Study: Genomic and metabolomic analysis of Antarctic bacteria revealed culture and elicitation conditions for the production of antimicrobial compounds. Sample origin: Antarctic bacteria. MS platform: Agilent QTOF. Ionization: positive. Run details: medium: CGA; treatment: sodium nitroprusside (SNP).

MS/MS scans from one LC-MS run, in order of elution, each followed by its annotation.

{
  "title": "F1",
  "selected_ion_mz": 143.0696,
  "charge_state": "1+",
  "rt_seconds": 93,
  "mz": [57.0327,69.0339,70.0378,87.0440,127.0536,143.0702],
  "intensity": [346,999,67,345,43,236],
  "ann": ["C3H5O+","C4H5O+","","C4H7O2+","","precursor"]
}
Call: The ion is C7H11O3+. Confidence 1.00.
Possible structures (probability): 0.28 Glycidyl methacrylate, C=C(C)C(=O)OCC1CO1 as [M+H]+ | 0.06 3,3-dihydroxypropyl (E)-but-2-enoate, CC=CC(=O)OCCC(O)O as [M+H-H2O]+ | 0.05 1,3-dihydroxypropan-2-yl (Z)-but-2-enoate, CC=CC(=O)OC(CO)CO as [M+H-H2O]+ | 0.05 2,3-dihydroxypropyl 2-methylprop-2-enoate, C=C(C)C(=O)OCC(O)CO as [M+H-H2O]+ | 0.05 3,3-dihydroxypropyl 2-methylprop-2-enoate, C=C(C)C(=O)OCCC(O)O as [M+H-H2O]+ | 0.51 not listed

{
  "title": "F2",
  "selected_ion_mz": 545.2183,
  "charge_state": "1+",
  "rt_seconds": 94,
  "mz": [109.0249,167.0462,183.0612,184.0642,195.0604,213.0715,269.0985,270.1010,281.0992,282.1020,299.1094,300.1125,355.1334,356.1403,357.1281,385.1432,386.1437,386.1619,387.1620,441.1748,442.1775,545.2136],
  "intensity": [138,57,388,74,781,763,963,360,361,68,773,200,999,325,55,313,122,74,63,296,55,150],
  "ann": ["C4H6NaO2+","","C7H12NaO4+","","C8H12NaO4+","C8H14NaO5+","","","","","","","C15H24NaO8+","","","C16H26NaO9+","","","","","","precursor"]
}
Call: Likely formula C23H38O13 ([M+Na]+, ion C23H38NaO13+). Confidence 0.98.

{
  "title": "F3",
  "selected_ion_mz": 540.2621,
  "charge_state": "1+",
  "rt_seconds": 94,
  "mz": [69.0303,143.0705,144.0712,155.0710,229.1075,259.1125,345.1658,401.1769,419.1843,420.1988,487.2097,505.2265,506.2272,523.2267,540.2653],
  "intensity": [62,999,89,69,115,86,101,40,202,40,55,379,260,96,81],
  "ann": ["","C7H11O3+","","C8H11O3+","C11H17O5+","C19H15O+","C20H25O5+","","","C22H30NO7+","","C23H37O12+","","","precursor"]
}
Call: Likely formula C23H38O13 ([M+NH4]+, ion C23H42NO13+). Class: Carboxylic acids and derivatives. This ion alone may not settle the call. Confidence 0.92.

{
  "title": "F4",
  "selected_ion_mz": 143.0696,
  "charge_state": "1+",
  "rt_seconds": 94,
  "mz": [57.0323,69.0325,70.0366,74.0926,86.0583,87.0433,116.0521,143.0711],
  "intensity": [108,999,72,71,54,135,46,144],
  "ann": ["C3H5O+","C4H5O+","","","","C4H7O2+","","precursor"]
}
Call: The ion is C7H11O3+. Confidence 1.00.
Possible structures (probability): 0.28 Glycidyl methacrylate, C=C(C)C(=O)OCC1CO1 as [M+H]+ | 0.06 3,3-dihydroxypropyl (E)-but-2-enoate, CC=CC(=O)OCCC(O)O as [M+H-H2O]+ | 0.05 1,3-dihydroxypropan-2-yl (Z)-but-2-enoate, CC=CC(=O)OC(CO)CO as [M+H-H2O]+ | 0.05 2,3-dihydroxypropyl 2-methylprop-2-enoate, C=C(C)C(=O)OCC(O)CO as [M+H-H2O]+ | 0.05 3,3-dihydroxypropyl 2-methylprop-2-enoate, C=C(C)C(=O)OCCC(O)O as [M+H-H2O]+ | 0.51 not listed

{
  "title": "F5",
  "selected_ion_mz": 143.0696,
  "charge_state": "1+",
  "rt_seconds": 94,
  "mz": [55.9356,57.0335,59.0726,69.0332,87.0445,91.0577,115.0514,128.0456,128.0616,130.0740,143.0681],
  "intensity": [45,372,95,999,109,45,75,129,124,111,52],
  "ann": ["","C3H5O+","","C4H5O+","C4H7O2+","","","","","",""]
}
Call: The ion is C7H11O3+. Confidence 1.00.
Possible structures (probability): 0.28 Glycidyl methacrylate, C=C(C)C(=O)OCC1CO1 as [M+H]+ | 0.06 3,3-dihydroxypropyl (E)-but-2-enoate, CC=CC(=O)OCCC(O)O as [M+H-H2O]+ | 0.05 1,3-dihydroxypropan-2-yl (Z)-but-2-enoate, CC=CC(=O)OC(CO)CO as [M+H-H2O]+ | 0.05 2,3-dihydroxypropyl 2-methylprop-2-enoate, C=C(C)C(=O)OCC(O)CO as [M+H-H2O]+ | 0.05 3,3-dihydroxypropyl 2-methylprop-2-enoate, C=C(C)C(=O)OCCC(O)O as [M+H-H2O]+ | 0.51 not listed

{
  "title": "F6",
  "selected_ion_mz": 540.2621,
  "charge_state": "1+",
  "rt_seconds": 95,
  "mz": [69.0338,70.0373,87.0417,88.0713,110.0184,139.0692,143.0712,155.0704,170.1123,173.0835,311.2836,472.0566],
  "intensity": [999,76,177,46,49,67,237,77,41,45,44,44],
  "ann": ["C4H5O+","","","","","","C7H11O3+","C8H11O3+","","","",""]
}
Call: Likely formula C23H38O13 ([M+NH4]+, ion C23H42NO13+). Class: Carboxylic acids and derivatives. This ion alone may not settle the call. Confidence 0.92.

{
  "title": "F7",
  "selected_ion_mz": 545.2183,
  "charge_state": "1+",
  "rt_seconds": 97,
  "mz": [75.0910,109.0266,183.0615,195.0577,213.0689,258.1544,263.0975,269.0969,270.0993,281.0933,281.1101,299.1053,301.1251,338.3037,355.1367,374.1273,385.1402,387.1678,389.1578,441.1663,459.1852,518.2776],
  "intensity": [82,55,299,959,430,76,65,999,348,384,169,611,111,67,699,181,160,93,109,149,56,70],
  "ann": ["","","C7H12NaO4+","","","","","","","","","","","","","","","","C21H25O7+","","",""]
}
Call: Likely formula C23H38O13 ([M+Na]+, ion C23H38NaO13+). Confidence 0.96.

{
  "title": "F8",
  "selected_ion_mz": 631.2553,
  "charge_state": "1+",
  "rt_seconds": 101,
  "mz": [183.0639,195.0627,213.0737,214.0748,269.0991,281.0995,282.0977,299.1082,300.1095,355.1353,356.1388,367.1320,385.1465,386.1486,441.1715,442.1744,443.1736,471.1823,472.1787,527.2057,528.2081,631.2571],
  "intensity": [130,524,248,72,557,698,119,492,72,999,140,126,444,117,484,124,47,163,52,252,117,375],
  "ann": ["","","","","","","","","","","","C16H24NaO8+","","","","","","","","","","precursor"]
}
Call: Likely formula C27H44O15 ([M+Na]+, ion C27H44NaO15+). Confidence 0.99.
Possible structures for C27H44O15 [M+Na]+ (probability): 0.16 CC(O)CC(=O)OC(C)CC(=O)OC(C)CC(=O)OC(C)CC(=O)OC(C)CC(=O)OC(C)CC(=O)OCC(O)CO (in silico) | 0.04 CC(O)CC(=O)OC(C)CC(=O)OC(C)CC(=O)OCC(O)COC(=O)CC(C)OC(=O)CC(C)OC(=O)CC(C)O | 0.80 not listed

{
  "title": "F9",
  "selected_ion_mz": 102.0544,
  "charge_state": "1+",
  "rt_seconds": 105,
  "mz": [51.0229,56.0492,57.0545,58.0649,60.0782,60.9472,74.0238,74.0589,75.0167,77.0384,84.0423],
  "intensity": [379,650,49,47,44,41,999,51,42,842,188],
  "ann": ["","C3H6N+","","C3H8N+","","","C2H4NO2+","C3H8NO+","","",""]
}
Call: Likely formula C4H7NO2 ([M+H]+, ion C4H8NO2+). Confidence 0.98.
Possible structures for C4H7NO2 [M+H]+ (probability): 0.15 Homoserine lactone, NC1CCOC1=O | 0.85 not listed

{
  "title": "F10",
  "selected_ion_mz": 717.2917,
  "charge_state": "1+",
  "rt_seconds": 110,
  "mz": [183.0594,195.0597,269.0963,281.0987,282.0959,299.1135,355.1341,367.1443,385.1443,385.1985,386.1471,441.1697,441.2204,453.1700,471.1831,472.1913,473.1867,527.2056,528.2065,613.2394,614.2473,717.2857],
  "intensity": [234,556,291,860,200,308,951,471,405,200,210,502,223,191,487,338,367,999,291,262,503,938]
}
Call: Unknown.

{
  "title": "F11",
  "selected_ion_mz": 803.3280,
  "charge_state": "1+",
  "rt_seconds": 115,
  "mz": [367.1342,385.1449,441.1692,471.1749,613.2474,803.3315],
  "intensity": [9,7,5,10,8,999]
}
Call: Unassigned.

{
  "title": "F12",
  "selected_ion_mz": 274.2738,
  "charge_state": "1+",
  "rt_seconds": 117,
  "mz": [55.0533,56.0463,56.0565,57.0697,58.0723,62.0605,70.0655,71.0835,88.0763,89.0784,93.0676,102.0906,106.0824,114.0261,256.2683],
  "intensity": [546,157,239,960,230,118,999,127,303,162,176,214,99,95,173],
  "ann": ["C4H7+","","","C4H9+","","C2H8NO+","C4H8N+","","C4H10NO+","","","C5H12NO+","","",""]
}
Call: The ion is C16H36NO2+. Confidence 0.99.
Possible structures (probability): 0.32 Lauryldiethanolamine, CCCCCCCCCCCCN(CCO)CCO as [M+H]+ | 0.05 2-[2-ethyldecyl(2-hydroxyethyl)amino]ethanol, CCCCCCCCC(CC)CN(CCO)CCO as [M+H]+ | 0.04 Palmitic acid, CCCCCCCCCCCCCCCC(=O)O as [M+NH4]+ | 0.59 not listed

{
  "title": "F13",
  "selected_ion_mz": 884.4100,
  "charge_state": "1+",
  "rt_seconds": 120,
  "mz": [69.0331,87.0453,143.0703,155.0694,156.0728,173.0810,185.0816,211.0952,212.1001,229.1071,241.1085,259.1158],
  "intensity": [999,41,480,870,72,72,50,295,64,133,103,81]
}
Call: Not annotated.

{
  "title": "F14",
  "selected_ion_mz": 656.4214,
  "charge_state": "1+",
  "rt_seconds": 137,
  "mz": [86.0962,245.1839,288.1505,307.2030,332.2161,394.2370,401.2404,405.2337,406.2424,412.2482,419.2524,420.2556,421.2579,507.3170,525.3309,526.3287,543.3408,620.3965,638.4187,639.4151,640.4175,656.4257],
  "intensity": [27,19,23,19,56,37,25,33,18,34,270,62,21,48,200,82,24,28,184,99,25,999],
  "ann": ["C5H12N+","C12H25N2O3+","","","C15H30N3O5+","","C18H33N4O6+","","","","","","","","","C30H44N3O5+","","C32H54N5O7+","","","","precursor"]
}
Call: Likely formula C32H57N5O9 ([M+H]+, ion C32H58N5O9+). Confidence 0.92.

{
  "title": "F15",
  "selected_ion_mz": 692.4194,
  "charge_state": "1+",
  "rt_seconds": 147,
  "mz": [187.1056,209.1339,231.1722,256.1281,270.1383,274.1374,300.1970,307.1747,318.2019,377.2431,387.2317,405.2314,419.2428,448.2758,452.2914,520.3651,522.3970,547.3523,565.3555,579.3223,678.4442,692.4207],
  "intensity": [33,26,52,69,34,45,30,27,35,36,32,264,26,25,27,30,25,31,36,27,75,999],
  "ann": ["","C16H17+","","","C7H20N5O6+","","","","","","","","","","","","","","","","","precursor"]
}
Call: Likely formula C33H59N5O9 ([M+Na]+, ion C33H59N5NaO9+). This ion alone may not settle the call. Confidence 0.91.

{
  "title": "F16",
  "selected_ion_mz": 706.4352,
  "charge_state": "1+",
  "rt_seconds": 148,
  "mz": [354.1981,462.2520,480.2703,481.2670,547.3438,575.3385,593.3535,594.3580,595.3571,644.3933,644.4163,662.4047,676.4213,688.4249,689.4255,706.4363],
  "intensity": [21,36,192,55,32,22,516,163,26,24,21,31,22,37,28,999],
  "ann": ["","","","C23H37N4O7+","","","","","","","","","C33H59N5NaO8+","C34H59N5NaO8+","","precursor"]
}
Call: Likely formula C34H61N5O9 ([M+Na]+, ion C34H61N5NaO9+). Class: Peptidomimetics. Confidence 0.96.
Possible structures for C34H61N5O9 [M+Na]+ (probability): 0.18 Stephensiolide K, CCCCCCCCCCCC(=O)NC1C(=O)NC(CO)C(=O)NC(CO)C(=O)NC(C(C)CC)C(=O)NC(C(C)CC)C(=O)OC1C | 0.03 CCCCCCC1CC(=O)NC(CC(C)C)C(=O)NC(CO)C(=O)NC(C(C)O)C(=O)NC(CC(C)C)C(=O)NC(C(C)CC)C(=O)O1 (in silico) | 0.79 not listed

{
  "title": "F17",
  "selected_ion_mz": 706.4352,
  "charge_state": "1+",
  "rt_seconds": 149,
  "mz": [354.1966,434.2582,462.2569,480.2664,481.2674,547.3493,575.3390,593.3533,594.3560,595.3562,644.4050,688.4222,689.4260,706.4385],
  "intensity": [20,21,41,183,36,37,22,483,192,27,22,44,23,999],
  "ann": ["","","","","","","","","","","","C34H59N5NaO8+","","precursor"]
}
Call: Likely formula C34H61N5O9 ([M+Na]+, ion C34H61N5NaO9+). Confidence 0.96.
Possible structures for C34H61N5O9 [M+Na]+ (probability): 0.18 Stephensiolide K, CCCCCCCCCCCC(=O)NC1C(=O)NC(CO)C(=O)NC(CO)C(=O)NC(C(C)CC)C(=O)NC(C(C)CC)C(=O)OC1C | 0.03 CCCCCCC1CC(=O)NC(CC(C)C)C(=O)NC(CO)C(=O)NC(C(C)O)C(=O)NC(CC(C)C)C(=O)NC(C(C)CC)C(=O)O1 (in silico) | 0.79 not listed

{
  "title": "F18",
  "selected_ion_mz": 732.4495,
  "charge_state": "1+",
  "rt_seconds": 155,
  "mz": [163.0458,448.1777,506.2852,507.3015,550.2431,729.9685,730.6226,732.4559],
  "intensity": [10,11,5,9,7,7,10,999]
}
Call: Not annotated.

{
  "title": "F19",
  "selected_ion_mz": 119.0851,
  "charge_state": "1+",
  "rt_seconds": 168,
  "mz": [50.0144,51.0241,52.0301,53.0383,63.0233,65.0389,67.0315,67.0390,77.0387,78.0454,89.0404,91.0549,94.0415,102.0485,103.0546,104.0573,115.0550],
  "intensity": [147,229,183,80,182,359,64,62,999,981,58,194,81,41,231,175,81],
  "ann": ["","C4H3+","","C4H5+","C5H3+","C5H5+","","","C6H5+","","","C7H7+","","","C8H7+","",""]
}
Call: The ion is C9H11+. Possibly formed in the source. Confidence 0.99.

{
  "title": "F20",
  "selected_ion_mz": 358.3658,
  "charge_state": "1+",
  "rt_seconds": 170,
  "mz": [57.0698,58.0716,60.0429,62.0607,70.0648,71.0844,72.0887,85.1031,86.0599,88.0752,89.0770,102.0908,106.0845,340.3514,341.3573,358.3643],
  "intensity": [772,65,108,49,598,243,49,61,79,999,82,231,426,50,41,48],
  "ann": ["C4H9+","","","","","C5H11+","","","","","","","","","","precursor"]
}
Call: The ion is C22H48NO2+. Confidence 1.00.
